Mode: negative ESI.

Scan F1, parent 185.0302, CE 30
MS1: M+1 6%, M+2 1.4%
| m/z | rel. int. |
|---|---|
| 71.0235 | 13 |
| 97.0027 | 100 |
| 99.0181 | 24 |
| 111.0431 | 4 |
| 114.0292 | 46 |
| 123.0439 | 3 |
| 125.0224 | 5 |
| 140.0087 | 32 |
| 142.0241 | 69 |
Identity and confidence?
Ion formula probably C5H5N4O4-. Retention time: 6.5 min.
Peaks: 71.0235 C2H3N2O- | 97.0027 C3HN2O2- (C2H4N2O2 lost) | 99.0181 C3H3N2O2- (C2H2N2O2 lost) | 114.0292 C3H4N3O2- (C2HNO2 lost) | 140.0087 C4H2N3O3- (CH3NO lost) | 142.0241 C4H4N3O3- (HNCO lost)

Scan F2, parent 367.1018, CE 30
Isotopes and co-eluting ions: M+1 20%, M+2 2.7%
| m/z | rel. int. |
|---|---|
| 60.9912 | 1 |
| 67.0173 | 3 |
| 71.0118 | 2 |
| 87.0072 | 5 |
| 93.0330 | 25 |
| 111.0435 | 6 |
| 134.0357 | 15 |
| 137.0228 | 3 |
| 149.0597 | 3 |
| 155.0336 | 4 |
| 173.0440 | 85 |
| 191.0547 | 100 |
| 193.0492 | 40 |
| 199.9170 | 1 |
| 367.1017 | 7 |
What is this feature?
C17H20O9, seen as [M-H]-. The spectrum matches 3-O-Feruloylquinic acid, O(C)c1cc(C=CC(=O)OC2CC(O)(C(=O)O)CC(O)C2O)ccc1O (MSI level 2). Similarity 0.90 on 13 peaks. Retention time: 6.4 min.
Peaks: 60.9912 CHO3- | 67.0173 C4H3O- | 71.0118 C3H3O2- | 87.0072 C3H3O3- | 93.0330 C6H5O- | 111.0435 C6H7O2- | 137.0228 C7H5O3- | 149.0597 C9H9O2- (*C=Cc1ccc(O)c(OC)c1) | 155.0336 C7H7O4- | 173.0440 C7H9O5- (*C1CC(O)(C(=O)O)CC(O)C1O) | 191.0547 C7H11O6- quinate | 193.0492 C10H9O4- (*OC(=O)C=Cc1ccc(O)c(OC)c1) | 367.1017 precursor

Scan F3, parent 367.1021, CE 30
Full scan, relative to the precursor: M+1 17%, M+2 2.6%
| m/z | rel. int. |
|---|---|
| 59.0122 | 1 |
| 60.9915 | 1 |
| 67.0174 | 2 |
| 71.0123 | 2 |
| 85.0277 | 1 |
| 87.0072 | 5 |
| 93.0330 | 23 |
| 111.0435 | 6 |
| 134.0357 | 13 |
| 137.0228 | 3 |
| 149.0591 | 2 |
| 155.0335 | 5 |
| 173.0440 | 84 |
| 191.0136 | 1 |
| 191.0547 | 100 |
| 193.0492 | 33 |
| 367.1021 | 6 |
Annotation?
[M-H]-, C17H20O9, COc1cc(C=CC(=O)OC2CC(O)(C(=O)O)CC(O)C2O)ccc1O, 3-O-Feruloylquinic acid [level 2]. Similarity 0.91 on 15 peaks. Retention time: 6.5 min.
Peaks: 59.0122 C2H3O2- acetate or sugar cross-ring ion | 60.9915 CHO3- | 67.0174 C4H3O- | 71.0123 C3H3O2- | 85.0277 C4H5O2- | 87.0072 C3H3O3- | 93.0330 C6H5O- | 111.0435 C6H7O2- | 137.0228 C7H5O3- | 149.0591 C9H9O2- (*C=Cc1ccc(O)c(OC)c1) | 155.0335 C7H7O4- | 173.0440 C7H9O5- (*C1CC(O)(C(=O)O)CC(O)C1O) | 191.0547 C7H11O6- quinate | 193.0492 C10H9O4- (*OC(=O)C=Cc1ccc(O)c(OC)c1) | 367.1021 precursor

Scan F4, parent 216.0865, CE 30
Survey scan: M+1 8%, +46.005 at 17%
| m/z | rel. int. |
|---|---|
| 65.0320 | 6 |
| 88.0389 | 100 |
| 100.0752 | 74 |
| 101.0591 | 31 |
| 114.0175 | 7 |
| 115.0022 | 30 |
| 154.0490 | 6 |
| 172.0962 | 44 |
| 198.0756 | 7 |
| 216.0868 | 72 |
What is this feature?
The ion is C9H14NO5-. Retention time: 6.4 min.
Peaks: 88.0389 C3H6NO2- | 100.0752 C5H10NO- | 101.0591 C5H9O2- | 114.0175 C4H4NO3- | 115.0022 C4H3O4- | 154.0490 C7H8NO3- (C2H6O2 lost) | 172.0962 C8H14NO3- (CO2 lost) | 198.0756 C9H12NO4- (H2O lost) | 216.0868 precursor

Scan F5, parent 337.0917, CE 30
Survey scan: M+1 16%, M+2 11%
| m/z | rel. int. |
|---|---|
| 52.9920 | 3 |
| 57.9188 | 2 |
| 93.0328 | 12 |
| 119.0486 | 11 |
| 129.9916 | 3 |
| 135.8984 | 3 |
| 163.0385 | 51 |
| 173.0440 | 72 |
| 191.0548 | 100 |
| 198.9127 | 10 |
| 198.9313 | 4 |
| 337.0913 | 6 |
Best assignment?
The ion is C16H17O8-. Retention time: 6.4 min.
Peaks: 93.0328 C6H5O- | 119.0486 C8H7O- | 163.0385 C9H7O3- | 173.0440 C7H9O5- | 191.0548 C7H11O6- | 337.0913 precursor

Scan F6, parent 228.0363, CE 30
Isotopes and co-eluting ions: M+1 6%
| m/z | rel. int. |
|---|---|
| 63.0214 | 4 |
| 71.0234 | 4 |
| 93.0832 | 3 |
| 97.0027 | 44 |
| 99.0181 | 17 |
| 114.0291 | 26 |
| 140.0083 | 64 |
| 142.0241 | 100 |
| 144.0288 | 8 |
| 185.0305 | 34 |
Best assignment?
Ion formula probably C6H6N5O5-. Retention time: 6.4 min.
Peaks: 97.0027 C3HN2O2- | 99.0181 C3H3N2O2- | 114.0291 C3H4N3O2- | 140.0083 C4H2N3O3- (C2H4N2O2 lost) | 142.0241 C4H4N3O3- (C2H2N2O2 lost) | 185.0305 C5H5N4O4- (HNCO lost)

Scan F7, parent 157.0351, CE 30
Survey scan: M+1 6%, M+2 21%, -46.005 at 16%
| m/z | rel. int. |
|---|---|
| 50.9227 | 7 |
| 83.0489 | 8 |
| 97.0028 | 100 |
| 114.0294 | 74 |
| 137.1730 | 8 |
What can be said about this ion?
The ion is C4H5N4O3-. Retention time: 6.4 min.
Peaks: 97.0028 C3HN2O2- (CH4N2O lost) | 114.0294 C3H4N3O2- (HNCO lost)

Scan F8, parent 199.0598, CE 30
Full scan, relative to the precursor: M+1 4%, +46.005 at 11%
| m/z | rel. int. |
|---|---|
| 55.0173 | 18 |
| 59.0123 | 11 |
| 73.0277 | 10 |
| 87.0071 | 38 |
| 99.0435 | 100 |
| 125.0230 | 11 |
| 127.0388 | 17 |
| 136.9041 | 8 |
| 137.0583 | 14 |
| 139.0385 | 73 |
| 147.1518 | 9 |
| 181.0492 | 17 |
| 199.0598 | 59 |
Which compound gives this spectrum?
Precursor ion composition C9H11O5-; no structure assigned. Retention time: 6.4 min.
Peaks: 55.0173 C3H3O- | 59.0123 C2H3O2- | 73.0277 C3H5O2- | 87.0071 C3H3O3- | 99.0435 C5H7O2- | 125.0230 C6H5O3- (C3H6O2 lost) | 127.0388 C6H7O3- (C3H4O2 lost) | 137.0583 C8H9O2- (CH2O3 lost) | 139.0385 C7H7O3- (C2H4O2 lost) | 181.0492 C9H9O4- (H2O lost) | 199.0598 precursor

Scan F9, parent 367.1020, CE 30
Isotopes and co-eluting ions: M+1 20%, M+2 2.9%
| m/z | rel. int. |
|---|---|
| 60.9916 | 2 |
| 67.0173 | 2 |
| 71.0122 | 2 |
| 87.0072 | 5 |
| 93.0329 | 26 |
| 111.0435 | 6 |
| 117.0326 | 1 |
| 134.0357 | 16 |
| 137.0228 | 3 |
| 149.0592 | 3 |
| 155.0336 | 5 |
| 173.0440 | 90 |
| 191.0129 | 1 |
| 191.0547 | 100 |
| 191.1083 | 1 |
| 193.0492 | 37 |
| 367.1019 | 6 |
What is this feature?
Level 2: 3-O-Feruloylquinic acid | C17H20O9 | [M-H]- | COc1cc(C=CC(=O)OC2CC(O)(C(=O)O)CC(O)C2O)ccc1O. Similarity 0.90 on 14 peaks. Retention time: 6.4 min.
Peaks: 60.9916 CHO3- | 67.0173 C4H3O- | 71.0122 C3H3O2- | 87.0072 C3H3O3- | 93.0329 C6H5O- | 111.0435 C6H7O2- | 117.0326 C8H5O- | 137.0228 C7H5O3- | 149.0592 C9H9O2- (*C=Cc1ccc(O)c(OC)c1) | 155.0336 C7H7O4- | 173.0440 C7H9O5- (*C1CC(O)(C(=O)O)CC(O)C1O) | 191.0547 C7H11O6- quinate | 193.0492 C10H9O4- (*OC(=O)C=Cc1ccc(O)c(OC)c1) | 367.1019 precursor

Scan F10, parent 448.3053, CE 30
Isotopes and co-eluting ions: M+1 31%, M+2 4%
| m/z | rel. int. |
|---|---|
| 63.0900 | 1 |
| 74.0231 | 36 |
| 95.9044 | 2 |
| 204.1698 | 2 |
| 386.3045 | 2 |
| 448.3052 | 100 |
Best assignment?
The ion is C26H42NO5-. Retention time: 6.4 min.
Peaks: 74.0231 C2H4NO2- | 386.3045 C25H40NO2- (CH2O3 lost) | 448.3052 precursor

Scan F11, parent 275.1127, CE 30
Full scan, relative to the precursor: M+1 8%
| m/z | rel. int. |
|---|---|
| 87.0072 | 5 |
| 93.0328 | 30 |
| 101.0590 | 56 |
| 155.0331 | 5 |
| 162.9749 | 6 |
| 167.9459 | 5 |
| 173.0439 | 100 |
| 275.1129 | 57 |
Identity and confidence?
The ion is C12H19O7-. Retention time: 6.4 min.
Peaks: 87.0072 C3H3O3- | 93.0328 C6H5O- | 101.0590 C5H9O2- | 155.0331 C7H7O4- | 173.0439 C7H9O5- | 275.1129 precursor

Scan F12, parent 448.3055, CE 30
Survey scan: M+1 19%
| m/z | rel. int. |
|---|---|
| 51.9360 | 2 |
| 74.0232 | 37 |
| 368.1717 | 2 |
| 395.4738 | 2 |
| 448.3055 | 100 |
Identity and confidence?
The ion is C26H42NO5-. Retention time: 6.3 min.
Peaks: 74.0232 C2H4NO2- | 448.3055 precursor

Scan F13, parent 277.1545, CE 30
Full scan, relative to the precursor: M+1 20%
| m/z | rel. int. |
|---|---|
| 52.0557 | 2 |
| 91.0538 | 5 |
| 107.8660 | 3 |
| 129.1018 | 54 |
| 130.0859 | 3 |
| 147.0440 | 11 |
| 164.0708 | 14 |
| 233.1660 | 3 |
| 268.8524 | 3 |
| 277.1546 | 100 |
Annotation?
The ion is C15H21N2O3-. Likely class: Carboxylic acids and derivatives. Retention time: 6.4 min.
Peaks: 91.0538 C7H7- | 129.1018 C6H13N2O- | 130.0859 C6H12NO2- | 147.0440 C9H7O2- | 164.0708 C9H10NO2- | 277.1546 precursor

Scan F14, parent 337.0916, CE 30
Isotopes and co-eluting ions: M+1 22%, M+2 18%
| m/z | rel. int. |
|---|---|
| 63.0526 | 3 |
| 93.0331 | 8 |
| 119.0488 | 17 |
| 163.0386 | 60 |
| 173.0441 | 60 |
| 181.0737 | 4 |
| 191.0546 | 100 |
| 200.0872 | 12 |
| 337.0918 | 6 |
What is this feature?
The ion is C16H17O8-. Retention time: 6.3 min.
Peaks: 93.0331 C6H5O- | 119.0488 C8H7O- | 163.0386 C9H7O3- | 173.0441 C7H9O5- | 191.0546 C7H11O6- | 337.0918 precursor

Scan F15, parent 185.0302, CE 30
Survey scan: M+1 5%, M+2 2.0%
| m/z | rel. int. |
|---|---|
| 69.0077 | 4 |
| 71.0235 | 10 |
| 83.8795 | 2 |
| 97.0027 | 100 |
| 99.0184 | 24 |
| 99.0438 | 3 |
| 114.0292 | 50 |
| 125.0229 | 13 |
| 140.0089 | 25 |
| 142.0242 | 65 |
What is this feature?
Ion formula probably C5H5N4O4-. Retention time: 6.4 min.
Peaks: 71.0235 C2H3N2O- | 97.0027 C3HN2O2- (C2H4N2O2 lost) | 99.0184 C3H3N2O2- (C2H2N2O2 lost) | 114.0292 C3H4N3O2- (C2HNO2 lost) | 140.0089 C4H2N3O3- (CH3NO lost) | 142.0242 C4H4N3O3- (HNCO lost)

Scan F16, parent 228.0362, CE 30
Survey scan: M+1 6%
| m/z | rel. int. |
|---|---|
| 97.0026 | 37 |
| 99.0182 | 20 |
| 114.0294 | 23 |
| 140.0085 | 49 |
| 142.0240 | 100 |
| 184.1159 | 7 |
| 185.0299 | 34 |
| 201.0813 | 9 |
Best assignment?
Ion formula probably C6H6N5O5-. Retention time: 6.4 min.
Peaks: 97.0026 C3HN2O2- | 99.0182 C3H3N2O2- | 114.0294 C3H4N3O2- | 140.0085 C4H2N3O3- (C2H4N2O2 lost) | 142.0240 C4H4N3O3- (C2H2N2O2 lost) | 185.0299 C5H5N4O4- (HNCO lost)

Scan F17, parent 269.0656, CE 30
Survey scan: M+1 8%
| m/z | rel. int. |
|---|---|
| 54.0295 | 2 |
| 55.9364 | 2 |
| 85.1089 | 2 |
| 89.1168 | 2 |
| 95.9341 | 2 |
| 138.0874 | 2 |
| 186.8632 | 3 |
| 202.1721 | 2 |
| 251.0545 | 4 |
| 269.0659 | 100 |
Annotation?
Not annotated. Retention time: 6.3 min.

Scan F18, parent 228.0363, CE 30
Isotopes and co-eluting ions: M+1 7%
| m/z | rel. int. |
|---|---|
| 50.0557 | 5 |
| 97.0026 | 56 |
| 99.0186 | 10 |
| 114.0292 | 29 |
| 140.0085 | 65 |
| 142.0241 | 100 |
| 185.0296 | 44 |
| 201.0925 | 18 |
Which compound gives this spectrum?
Ion formula probably C6H6N5O5-. Retention time: 6.5 min.
Peaks: 97.0026 C3HN2O2- | 99.0186 C3H3N2O2- | 114.0292 C3H4N3O2- | 140.0085 C4H2N3O3- (C2H4N2O2 lost) | 142.0241 C4H4N3O3- (C2H2N2O2 lost) | 185.0296 C5H5N4O4- (HNCO lost)

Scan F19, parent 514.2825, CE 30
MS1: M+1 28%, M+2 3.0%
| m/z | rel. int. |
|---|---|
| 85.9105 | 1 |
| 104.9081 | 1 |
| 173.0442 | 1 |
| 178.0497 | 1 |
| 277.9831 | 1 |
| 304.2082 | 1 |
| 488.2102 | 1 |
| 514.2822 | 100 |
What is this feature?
No confident match or formula. Retention time: 6.5 min.

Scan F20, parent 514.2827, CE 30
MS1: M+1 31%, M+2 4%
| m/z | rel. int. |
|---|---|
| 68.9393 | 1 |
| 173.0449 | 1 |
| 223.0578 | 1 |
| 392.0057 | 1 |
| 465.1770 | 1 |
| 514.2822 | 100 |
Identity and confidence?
No confident match or formula. Retention time: 6.4 min.

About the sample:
Source: Homo sapiens
Instrument: Thermo Q Exactive Plus Orbitrap
This injection: material: jejunum lumen supernatant; method: HILIC, negative mode; time: time point 13; factor: Time point 13
Project: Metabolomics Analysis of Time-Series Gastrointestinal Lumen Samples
